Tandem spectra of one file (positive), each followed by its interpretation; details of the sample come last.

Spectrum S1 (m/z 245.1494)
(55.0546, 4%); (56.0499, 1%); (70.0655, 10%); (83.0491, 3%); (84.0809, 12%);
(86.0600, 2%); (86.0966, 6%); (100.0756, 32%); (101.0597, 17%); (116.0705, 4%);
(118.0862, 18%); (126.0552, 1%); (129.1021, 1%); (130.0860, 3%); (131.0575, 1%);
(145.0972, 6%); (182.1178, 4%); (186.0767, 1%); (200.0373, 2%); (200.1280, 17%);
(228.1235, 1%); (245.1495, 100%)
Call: Composition C11H21N2O4+; not identified further. Class: Carboxylic acids and derivatives. tR 0.5 min.
Fragment ions: 245.1495: C11H21N2O4+ (precursor); 228.1235: C11H18NO4+; 200.1280: C10H18NO3+; 182.1178: C10H16NO2+; 145.0972: C6H13N2O2+; 130.0860: C6H12NO2+; 118.0862: C5H12NO2+; 116.0705: C5H10NO2+; 101.0597: C5H9O2+; 100.0756: C5H10NO+; 86.0966: C5H12N+; 86.0600: C4H8NO+; 84.0809: C5H10N+; 83.0491: C5H7O+; 70.0655: C4H8N+; 55.0546: C4H7+

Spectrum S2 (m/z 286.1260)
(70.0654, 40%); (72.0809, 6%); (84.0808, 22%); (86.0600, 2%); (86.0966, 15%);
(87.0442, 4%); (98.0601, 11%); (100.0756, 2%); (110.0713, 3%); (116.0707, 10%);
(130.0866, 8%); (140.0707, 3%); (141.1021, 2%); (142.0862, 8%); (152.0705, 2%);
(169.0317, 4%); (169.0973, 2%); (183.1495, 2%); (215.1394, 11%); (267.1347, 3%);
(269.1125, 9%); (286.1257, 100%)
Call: Composition C11H21NNaO6+; not identified further. This ion alone may not settle the call. tR 0.5 min.
Fragment ions: 286.1257: C11H21NNaO6+ (precursor); 152.0705: C8H10NO2+; 142.0862: C7H12NO2+; 140.0707: C7H10NO2+; 130.0866: C6H12NO2+; 116.0707: C5H10NO2+; 100.0756: C5H10NO+; 98.0601: C5H8NO+; 87.0442: C4H7O2+; 86.0966: C5H12N+; 86.0600: C4H8NO+; 84.0808: C5H10N+; 72.0809: C4H10N+; 70.0654: C4H8N+

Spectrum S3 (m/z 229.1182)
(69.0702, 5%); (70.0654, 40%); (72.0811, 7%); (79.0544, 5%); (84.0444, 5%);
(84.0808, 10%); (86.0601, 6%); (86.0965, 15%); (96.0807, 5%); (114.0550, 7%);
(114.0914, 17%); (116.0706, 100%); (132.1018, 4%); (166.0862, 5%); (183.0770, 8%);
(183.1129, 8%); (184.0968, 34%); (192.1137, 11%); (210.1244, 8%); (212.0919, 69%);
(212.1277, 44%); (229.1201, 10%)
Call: Ion C10H17N2O4+, likely [M+H]+ of C10H16N2O4; structure open. Class: Carboxylic acids and derivatives. tR 0.5 min.
Fragment ions: 229.1201: C10H17N2O4+ (precursor); 212.0919: C10H14NO4+; 184.0968: C9H14NO3+; 183.1129: C9H15N2O2+; 183.0770: C8H11N2O3+; 166.0862: C9H12NO2+; 132.1018: C6H14NO2+; 116.0706: C5H10NO2+; 114.0914: C6H12NO+; 114.0550: C5H8NO2+; 96.0807: C6H10N+; 86.0965: C5H12N+; 86.0601: C4H8NO+; 84.0808: C5H10N+; 84.0444: C4H6NO+; 79.0544: C6H7+; 72.0811: C4H10N+; 70.0654: C4H8N+; 69.0702: C5H9+
Ranked candidates for C10H16N2O4 [M+H]+: CC(CC(N)=O)C(=O)N1CCCC1C(=O)O 33%; NC(=O)CCCC(=O)N1CCCC1C(=O)O (in silico) 3%; none of these 64%

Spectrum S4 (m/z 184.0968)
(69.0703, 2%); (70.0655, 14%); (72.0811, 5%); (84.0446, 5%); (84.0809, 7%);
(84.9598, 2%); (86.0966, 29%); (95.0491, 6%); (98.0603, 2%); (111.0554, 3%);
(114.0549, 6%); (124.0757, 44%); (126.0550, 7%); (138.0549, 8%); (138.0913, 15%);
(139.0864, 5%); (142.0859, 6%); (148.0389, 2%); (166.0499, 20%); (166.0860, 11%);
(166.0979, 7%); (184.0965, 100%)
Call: Composition C9H14NO3+; not identified further. May be an in-source fragment. tR 0.5 min.
Fragment ions: 184.0965: C9H14NO3+ (precursor); 166.0860: C9H12NO2+; 142.0859: C7H12NO2+; 138.0913: C8H12NO+; 138.0549: C7H8NO2+; 126.0550: C6H8NO2+; 124.0757: C7H10NO+; 114.0549: C5H8NO2+; 98.0603: C5H8NO+; 95.0491: C6H7O+; 86.0966: C5H12N+; 84.0809: C5H10N+; 84.0446: C4H6NO+; 72.0811: C4H10N+; 70.0655: C4H8N+; 69.0703: C5H9+

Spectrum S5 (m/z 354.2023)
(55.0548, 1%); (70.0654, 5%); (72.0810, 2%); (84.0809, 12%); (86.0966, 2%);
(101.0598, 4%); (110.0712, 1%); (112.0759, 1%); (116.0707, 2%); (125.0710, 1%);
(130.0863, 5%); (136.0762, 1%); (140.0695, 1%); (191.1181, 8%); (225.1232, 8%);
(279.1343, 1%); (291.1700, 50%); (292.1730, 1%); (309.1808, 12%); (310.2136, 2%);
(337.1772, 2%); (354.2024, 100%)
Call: Best ion formula, uncertain: C17H28N3O5+. tR 0.5 min.
Fragment ions: 354.2024: C17H28N3O5+ (precursor); 309.1808: C16H25N2O4+; 291.1700: C16H23N2O3+; 225.1232: C11H17N2O3+; 191.1181: C11H15N2O+; 130.0863: C6H12NO2+; 101.0598: C5H9O2+; 84.0809: C5H10N+; 70.0654: C4H8N+

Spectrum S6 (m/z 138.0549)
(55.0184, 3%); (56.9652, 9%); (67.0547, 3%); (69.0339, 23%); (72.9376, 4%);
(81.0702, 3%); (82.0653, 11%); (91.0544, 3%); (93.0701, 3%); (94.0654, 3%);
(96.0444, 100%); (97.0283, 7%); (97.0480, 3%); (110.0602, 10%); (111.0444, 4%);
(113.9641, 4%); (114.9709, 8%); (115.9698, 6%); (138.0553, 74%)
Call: Composition C7H8NO2+; not identified further. tR 0.5 min.
Fragment ions: 138.0553: C7H8NO2+ (precursor); 110.0602: C6H8NO+; 97.0283: C5H5O2+; 96.0444: C5H6NO+; 82.0653: C5H8N+; 69.0339: C4H5O+

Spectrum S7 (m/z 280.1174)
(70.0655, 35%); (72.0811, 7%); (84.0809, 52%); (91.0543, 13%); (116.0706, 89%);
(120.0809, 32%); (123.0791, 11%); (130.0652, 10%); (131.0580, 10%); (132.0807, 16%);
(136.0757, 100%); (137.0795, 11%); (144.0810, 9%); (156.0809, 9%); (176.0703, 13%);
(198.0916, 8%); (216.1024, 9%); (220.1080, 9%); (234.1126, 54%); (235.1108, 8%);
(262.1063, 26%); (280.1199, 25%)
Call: Ion C14H18NO5+, likely [M+H]+ of C14H17NO5; structure open. Class: Carboxylic acids and derivatives. tR 0.5 min.
Fragment ions: 280.1199: C14H18NO5+ (precursor); 262.1063: C14H16NO4+; 234.1126: C13H16NO3+; 216.1024: C13H14NO2+; 198.0916: C13H12NO+; 176.0703: C10H10NO2+; 156.0809: C11H10N+; 144.0810: C10H10N+; 136.0757: C8H10NO+; 132.0807: C9H10N+; 130.0652: C9H8N+; 120.0809: C8H10N+; 116.0706: C5H10NO2+; 91.0543: C7H7+; 84.0809: C5H10N+; 72.0811: C4H10N+; 70.0655: C4H8N+

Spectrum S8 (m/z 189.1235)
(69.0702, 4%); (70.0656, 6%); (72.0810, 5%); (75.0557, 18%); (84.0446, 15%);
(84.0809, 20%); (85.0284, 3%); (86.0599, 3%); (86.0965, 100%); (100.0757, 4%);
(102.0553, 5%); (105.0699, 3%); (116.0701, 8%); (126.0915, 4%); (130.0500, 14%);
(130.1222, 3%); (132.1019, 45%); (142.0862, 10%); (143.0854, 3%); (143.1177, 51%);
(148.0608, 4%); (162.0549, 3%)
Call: Tentative: Gly-Ile (C8H16N2O3, [M+H]+), CCC(C)C(NC(=O)CN)C(=O)O, or a close isomer. (Carboxylic acids and derivatives). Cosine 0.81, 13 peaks. tR 0.6 min.
Fragment ions: 143.1177: C7H15N2O+; 132.1019: C6H14NO2+; 130.0500: C5H8NO3+; 126.0915: C7H12NO+; 116.0701: C5H10NO2+; 102.0553: C4H8NO2+; 86.0965: C5H12N+; 86.0599: C4H8NO+; 84.0809: C5H10N+; 84.0446: C4H6NO+; 75.0557: C2H7N2O+; 72.0810: C4H10N+; 70.0656: C4H8N+; 69.0702: C5H9+

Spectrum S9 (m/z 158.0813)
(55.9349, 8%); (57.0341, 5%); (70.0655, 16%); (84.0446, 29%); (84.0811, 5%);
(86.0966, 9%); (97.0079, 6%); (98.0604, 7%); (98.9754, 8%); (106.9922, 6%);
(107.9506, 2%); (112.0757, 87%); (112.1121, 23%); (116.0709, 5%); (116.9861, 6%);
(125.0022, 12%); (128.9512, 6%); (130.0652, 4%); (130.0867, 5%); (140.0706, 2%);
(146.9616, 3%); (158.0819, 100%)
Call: Composition C7H12NO3+; not identified further. Class: Carboxylic acids and derivatives. tR 0.6 min.
Fragment ions: 158.0819: C7H12NO3+ (precursor); 130.0867: C6H12NO2+; 116.0709: C5H10NO2+; 112.0757: C6H10NO+; 98.0604: C5H8NO+; 86.0966: C5H12N+; 84.0811: C5H10N+; 84.0446: C4H6NO+; 70.0655: C4H8N+; 57.0341: C3H5O+
Ranked candidates: 2-(ethylamino)pentanedioic acid, CCNC(CCC(=O)O)C(=O)O as [M+H-H2O]+ 10%; 1-ethyl-5-oxopyrrolidine-2-carboxylic acid, CCN1C(=O)CCC1C(=O)O as [M+H]+ 6%; none of these 84%

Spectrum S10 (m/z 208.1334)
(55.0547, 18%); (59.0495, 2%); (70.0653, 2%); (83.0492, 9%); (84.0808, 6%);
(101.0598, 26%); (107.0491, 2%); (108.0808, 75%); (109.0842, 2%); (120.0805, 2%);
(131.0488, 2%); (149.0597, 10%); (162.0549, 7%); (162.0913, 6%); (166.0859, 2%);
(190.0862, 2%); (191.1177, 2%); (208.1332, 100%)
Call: Composition C12H18NO2+; not identified further. tR 0.6 min.
Fragment ions: 208.1332: C12H18NO2+ (precursor); 162.0913: C10H12NO+; 149.0597: C9H9O2+; 108.0808: C7H10N+; 101.0598: C5H9O2+; 84.0808: C5H10N+; 83.0492: C5H7O+; 55.0547: C4H7+

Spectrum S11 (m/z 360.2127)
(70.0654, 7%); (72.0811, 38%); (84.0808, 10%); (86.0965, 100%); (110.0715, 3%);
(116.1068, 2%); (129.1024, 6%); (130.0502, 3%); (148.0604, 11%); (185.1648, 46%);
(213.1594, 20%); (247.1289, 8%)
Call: Ion C16H30N3O6+, likely [M+H]+ of C16H29N3O6; structure open. Class: Polypeptides. tR 0.6 min.
Fragment ions: 247.1289: C10H19N2O5+; 213.1594: C11H21N2O2+; 185.1648: C10H21N2O+; 148.0604: C5H10NO4+; 129.1024: C6H13N2O+; 86.0965: C5H12N+; 84.0808: C5H10N+; 72.0811: C4H10N+; 70.0654: C4H8N+
Ranked candidates for C16H29N3O6 [M+H]+: Ile-Val-Glu, CCC(C)C(N)C(=O)NC(C(=O)NC(CCC(=O)O)C(=O)O)C(C)C 48%; Leu-Val-Glu, CC(C)CC(N)C(=O)NC(C(=O)NC(CCC(=O)O)C(=O)O)C(C)C 6%; Val-Ile-Glu, CCC(C)C(NC(=O)C(N)C(C)C)C(=O)NC(CCC(=O)O)C(=O)O 4%; none of these 42%

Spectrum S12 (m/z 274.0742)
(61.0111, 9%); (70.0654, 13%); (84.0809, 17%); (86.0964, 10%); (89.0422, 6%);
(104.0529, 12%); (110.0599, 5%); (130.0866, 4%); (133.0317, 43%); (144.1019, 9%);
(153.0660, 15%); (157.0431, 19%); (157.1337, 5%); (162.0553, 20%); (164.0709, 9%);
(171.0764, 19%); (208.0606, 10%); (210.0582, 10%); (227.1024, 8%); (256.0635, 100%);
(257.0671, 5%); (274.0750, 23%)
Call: Ion C11H16NO5S+, likely [M+H]+ of C11H15NO5S; structure open. Class: Carboxylic acids and derivatives. tR 0.6 min.
Fragment ions: 274.0750: C11H16NO5S+ (precursor); 256.0635: C11H14NO4S+; 210.0582: C10H12NO2S+; 208.0606: C10H10NO4+; 164.0709: C9H10NO2+; 162.0553: C9H8NO2+; 144.1019: C7H14NO2+; 133.0317: C5H9O2S+; 130.0866: C6H12NO2+; 110.0599: C6H8NO+; 104.0529: C4H10NS+; 89.0422: C4H9S+; 86.0964: C5H12N+; 84.0809: C5H10N+; 70.0654: C4H8N+; 61.0111: C2H5S+
Ranked candidates for C11H15NO5S [M+H]+: CSCCC(NC(=O)c1ccc(CO)o1)C(=O)O (in silico) 16%; none of these 84%

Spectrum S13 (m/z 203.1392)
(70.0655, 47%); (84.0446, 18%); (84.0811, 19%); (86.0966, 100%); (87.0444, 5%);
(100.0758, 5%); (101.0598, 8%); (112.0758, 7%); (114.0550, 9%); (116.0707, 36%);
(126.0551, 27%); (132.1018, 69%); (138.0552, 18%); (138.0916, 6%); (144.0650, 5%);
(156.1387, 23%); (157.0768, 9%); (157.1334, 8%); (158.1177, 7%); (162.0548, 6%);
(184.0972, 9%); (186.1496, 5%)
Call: Ion C9H19N2O3+, likely [M+H]+ of C9H18N2O3; structure open. Class: Carboxylic acids and derivatives. tR 0.6 min.
Fragment ions: 158.1177: C8H16NO2+; 157.1334: C8H17N2O+; 144.0650: C6H10NO3+; 138.0916: C8H12NO+; 132.1018: C6H14NO2+; 126.0551: C6H8NO2+; 116.0707: C5H10NO2+; 114.0550: C5H8NO2+; 112.0758: C6H10NO+; 101.0598: C5H9O2+; 100.0758: C5H10NO+; 87.0444: C4H7O2+; 86.0966: C5H12N+; 84.0811: C5H10N+; 84.0446: C4H6NO+; 70.0655: C4H8N+

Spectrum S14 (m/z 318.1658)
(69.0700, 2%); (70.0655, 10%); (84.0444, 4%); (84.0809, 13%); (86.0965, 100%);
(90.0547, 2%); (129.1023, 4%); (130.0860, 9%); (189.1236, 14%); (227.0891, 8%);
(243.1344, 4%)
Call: Ion C13H24N3O6+, likely [M+H]+ of C13H23N3O6; structure open. tR 0.6 min.
Fragment ions: 189.1236: C8H17N2O3+; 130.0860: C6H12NO2+; 129.1023: C6H13N2O+; 86.0965: C5H12N+; 84.0809: C5H10N+; 84.0444: C4H6NO+; 70.0655: C4H8N+
Ranked candidates for C13H23N3O6 [M+H]+: gamma-Glu-Leu-Gly, CC(C)CC(NC(=O)CCC(N)C(=O)O)C(=O)NCC(=O)O 17%; none of these 83%

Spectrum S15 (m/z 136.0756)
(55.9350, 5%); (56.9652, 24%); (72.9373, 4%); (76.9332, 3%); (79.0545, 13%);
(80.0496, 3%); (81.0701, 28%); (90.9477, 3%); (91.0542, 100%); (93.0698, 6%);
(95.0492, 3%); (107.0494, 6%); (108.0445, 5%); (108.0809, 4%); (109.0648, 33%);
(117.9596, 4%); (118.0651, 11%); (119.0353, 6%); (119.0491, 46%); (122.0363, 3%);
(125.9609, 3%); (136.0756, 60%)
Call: Composition C8H10NO+; not identified further. tR 0.6 min.
Fragment ions: 136.0756: C8H10NO+ (precursor); 119.0491: C8H7O+; 118.0651: C8H8N+; 109.0648: C7H9O+; 108.0445: C6H6NO+; 107.0494: C7H7O+; 93.0698: C7H9+; 91.0542: C7H7+; 81.0701: C6H9+; 79.0545: C6H7+

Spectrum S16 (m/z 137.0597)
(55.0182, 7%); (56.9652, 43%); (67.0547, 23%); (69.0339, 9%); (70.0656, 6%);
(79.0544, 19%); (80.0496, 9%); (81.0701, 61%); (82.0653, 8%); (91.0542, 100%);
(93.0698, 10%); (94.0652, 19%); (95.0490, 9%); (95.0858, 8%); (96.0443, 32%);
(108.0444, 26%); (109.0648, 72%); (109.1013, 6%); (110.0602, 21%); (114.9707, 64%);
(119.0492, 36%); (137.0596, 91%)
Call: Composition C8H9O2+; not identified further. tR 0.6 min.
Fragment ions: 137.0596: C8H9O2+ (precursor); 119.0492: C8H7O+; 109.0648: C7H9O+; 95.0490: C6H7O+; 93.0698: C7H9+; 91.0542: C7H7+; 81.0701: C6H9+; 79.0544: C6H7+; 69.0339: C4H5O+; 67.0547: C5H7+; 55.0182: C3H3O+
Ranked candidates for C8H8O2 [M+H]+: Phenylacetic acid, O=C(O)Cc1ccccc1 13%; 5-[(E)-but-2-enylidene]furan-2-one, CC=CC=C1C=CC(=O)O1 3%; none of these 84%

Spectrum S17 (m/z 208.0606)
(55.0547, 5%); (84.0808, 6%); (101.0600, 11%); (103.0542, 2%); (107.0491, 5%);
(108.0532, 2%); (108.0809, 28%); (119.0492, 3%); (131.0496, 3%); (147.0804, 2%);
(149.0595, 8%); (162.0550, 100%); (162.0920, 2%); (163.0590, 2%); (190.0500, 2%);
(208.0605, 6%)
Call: Ion C10H10NO4+, likely [M+H]+ of C10H9NO4; structure open. tR 0.6 min.
Fragment ions: 208.0605: C10H10NO4+ (precursor); 162.0550: C9H8NO2+; 149.0595: C9H9O2+; 108.0809: C7H10N+; 107.0491: C7H7O+; 55.0547: C4H7+

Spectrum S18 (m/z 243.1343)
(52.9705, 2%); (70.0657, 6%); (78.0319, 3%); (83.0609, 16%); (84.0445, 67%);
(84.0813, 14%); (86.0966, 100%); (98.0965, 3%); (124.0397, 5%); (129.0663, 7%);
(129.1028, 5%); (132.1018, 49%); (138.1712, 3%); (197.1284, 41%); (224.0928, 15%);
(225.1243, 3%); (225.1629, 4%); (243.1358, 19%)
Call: Composition C11H19N2O4+; not identified further. Class: Carboxylic acids and derivatives. tR 0.6 min.
Fragment ions: 243.1358: C11H19N2O4+ (precursor); 197.1284: C10H17N2O2+; 132.1018: C6H14NO2+; 129.1028: C6H13N2O+; 129.0663: C5H9N2O2+; 124.0397: C6H6NO2+; 86.0966: C5H12N+; 84.0813: C5H10N+; 84.0445: C4H6NO+; 83.0609: C4H7N2+; 70.0657: C4H8N+

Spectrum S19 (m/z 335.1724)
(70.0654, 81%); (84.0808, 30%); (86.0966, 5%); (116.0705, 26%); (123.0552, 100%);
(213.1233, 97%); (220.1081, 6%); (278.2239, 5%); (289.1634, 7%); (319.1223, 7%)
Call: Ion C16H23N4O4+, likely [M+H]+ of C16H22N4O4; structure open. Class: Carboxylic acids and derivatives. tR 0.7 min.
Fragment ions: 220.1081: C11H14N3O2+; 213.1233: C10H17N2O3+; 123.0552: C6H7N2O+; 116.0705: C5H10NO2+; 86.0966: C5H12N+; 84.0808: C5H10N+; 70.0654: C4H8N+
Ranked candidates for C16H22N4O4 [M+H]+: O=C(O)C1CCCN1C(=O)C1CCCN1C(=O)CCc1cnc[nH]1 (in silico) 22%; none of these 78%

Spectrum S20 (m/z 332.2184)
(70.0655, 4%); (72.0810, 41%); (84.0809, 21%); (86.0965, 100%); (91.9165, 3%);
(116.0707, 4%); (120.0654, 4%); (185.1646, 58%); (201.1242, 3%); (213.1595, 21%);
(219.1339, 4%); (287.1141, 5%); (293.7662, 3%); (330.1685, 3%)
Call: Ion C15H30N3O5+, likely [M+H]+ of C15H29N3O5; structure open. tR 0.7 min.
Fragment ions: 219.1339: C9H19N2O4+; 213.1595: C11H21N2O2+; 185.1646: C10H21N2O+; 116.0707: C5H10NO2+; 86.0965: C5H12N+; 84.0809: C5H10N+; 72.0810: C4H10N+; 70.0655: C4H8N+
Ranked candidates for C15H29N3O5 [M+H]+: Leu-Val-Thr, CC(C)CC(N)C(=O)NC(C(=O)NC(C(=O)O)C(C)O)C(C)C 9%; Ile-Val-Thr, CCC(C)C(N)C(=O)NC(C(=O)NC(C(=O)O)C(C)O)C(C)C 3%; none of these 88%

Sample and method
Sample origin: Mus musculus
MS platform: Q Exactive
Preparation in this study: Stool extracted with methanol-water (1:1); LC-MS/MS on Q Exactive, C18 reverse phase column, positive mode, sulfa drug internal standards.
Time: post stress
Method: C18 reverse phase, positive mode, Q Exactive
Extract: methanol-water (1:1)
Strain: C57BL/6N
Treatment: MV
Latitude and longitude as deposited: 42.06 N, 87.67 W
Material: stool
Sleep: sleep deprivation
Study: ONR Primary - Stool
Tags: sleep, GNPS, ONR, Stool, Metabolomics
MassIVE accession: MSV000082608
